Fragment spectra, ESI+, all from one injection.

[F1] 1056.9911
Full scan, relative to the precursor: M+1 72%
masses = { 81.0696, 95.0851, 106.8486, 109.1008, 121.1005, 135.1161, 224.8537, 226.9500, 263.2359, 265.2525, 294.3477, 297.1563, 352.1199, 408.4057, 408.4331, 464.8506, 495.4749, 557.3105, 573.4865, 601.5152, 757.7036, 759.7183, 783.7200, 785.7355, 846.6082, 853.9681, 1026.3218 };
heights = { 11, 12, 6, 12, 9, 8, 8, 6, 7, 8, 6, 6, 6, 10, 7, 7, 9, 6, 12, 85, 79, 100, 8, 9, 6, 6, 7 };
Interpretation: Ion formula probably C68H130NO6+. RT 16.8 min. Collision energy 27.
Peaks: m/z 81.0696 C6H9+; m/z 95.0851 C7H11+; m/z 109.1008 C8H13+; m/z 121.1005 C9H13+; m/z 135.1161 C10H15+; m/z 263.2359 C18H31O+; m/z 265.2525 C18H33O+; m/z 495.4749 C32H63O3+; m/z 601.5152 C39H69O4+; m/z 757.7036 C50H93O4+; m/z 759.7183 C50H95O4+; m/z 783.7200 C52H95O4+; m/z 785.7355 C52H97O4+

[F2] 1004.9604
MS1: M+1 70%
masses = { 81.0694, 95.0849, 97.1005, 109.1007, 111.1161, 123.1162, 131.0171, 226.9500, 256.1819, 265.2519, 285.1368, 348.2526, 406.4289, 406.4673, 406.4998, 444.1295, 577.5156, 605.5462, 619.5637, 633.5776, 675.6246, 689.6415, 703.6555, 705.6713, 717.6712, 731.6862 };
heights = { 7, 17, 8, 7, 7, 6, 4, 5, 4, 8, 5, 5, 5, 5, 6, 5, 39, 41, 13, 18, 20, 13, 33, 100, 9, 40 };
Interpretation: Likely formula C64H122O6 ([M+NH4]+, ion C64H126NO6+). Likely class: Glycerolipids. RT 17.0 min. Collision energy 27.
Peaks: m/z 81.0694 C6H9+; m/z 95.0849 C7H11+; m/z 97.1005 C7H13+; m/z 109.1007 C8H13+; m/z 111.1161 C8H15+; m/z 123.1162 C9H15+; m/z 265.2519 C18H33O+; m/z 348.2526 C21H34NO3+; m/z 577.5156 C37H69O4+; m/z 605.5462 C39H73O4+; m/z 619.5637 C40H75O4+; m/z 633.5776 C41H77O4+; m/z 675.6246 C44H83O4+; m/z 689.6415 C45H85O4+; m/z 703.6555 C46H87O4+; m/z 705.6713 C46H89O4+; m/z 717.6712 C47H89O4+; m/z 731.6862 C48H91O4+

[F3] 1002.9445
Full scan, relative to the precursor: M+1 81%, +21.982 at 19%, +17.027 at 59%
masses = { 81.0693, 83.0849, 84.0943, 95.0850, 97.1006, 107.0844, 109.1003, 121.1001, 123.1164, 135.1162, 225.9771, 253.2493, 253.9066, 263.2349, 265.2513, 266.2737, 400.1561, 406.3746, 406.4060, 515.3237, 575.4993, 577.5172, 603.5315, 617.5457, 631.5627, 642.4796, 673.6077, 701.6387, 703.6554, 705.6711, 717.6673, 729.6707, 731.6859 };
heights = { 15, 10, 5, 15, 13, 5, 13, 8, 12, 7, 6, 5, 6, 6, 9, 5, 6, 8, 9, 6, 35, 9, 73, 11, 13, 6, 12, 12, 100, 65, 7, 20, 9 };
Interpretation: Likely formula C64H120O6 ([M+NH4]+, ion C64H124NO6+). Likely class: Glycerolipids. RT 16.7 min. Collision energy 27.
Peaks: m/z 81.0693 C6H9+; m/z 83.0849 C6H11+; m/z 95.0850 C7H11+; m/z 97.1006 C7H13+; m/z 107.0844 C8H11+; m/z 109.1003 C8H13+; m/z 121.1001 C9H13+; m/z 123.1164 C9H15+; m/z 135.1162 C10H15+; m/z 253.2493 C17H33O+; m/z 263.2349 C18H31O+; m/z 265.2513 C18H33O+; m/z 406.4060 C27H52NO+; m/z 575.4993 C37H67O4+; m/z 577.5172 C37H69O4+; m/z 603.5315 C39H71O4+; m/z 617.5457 C40H73O4+; m/z 631.5627 C41H75O4+; m/z 673.6077 C44H81O4+; m/z 701.6387 C46H85O4+; m/z 703.6554 C46H87O4+; m/z 705.6711 C46H89O4+; m/z 717.6673 C47H89O4+; m/z 729.6707 C48H89O4+; m/z 731.6859 C48H91O4+

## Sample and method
Organism or sample type: Helicoverpa armigera
Instrument: Thermo Fusion Tribrid Orbitrap
Run details: treatment: artificial diet with rCanPI-7 protease inhibitor; method: positive mode; material: whole larvae; medium: artificial diet; time: mid response (12-24 h); sample source: Mid
Dataset: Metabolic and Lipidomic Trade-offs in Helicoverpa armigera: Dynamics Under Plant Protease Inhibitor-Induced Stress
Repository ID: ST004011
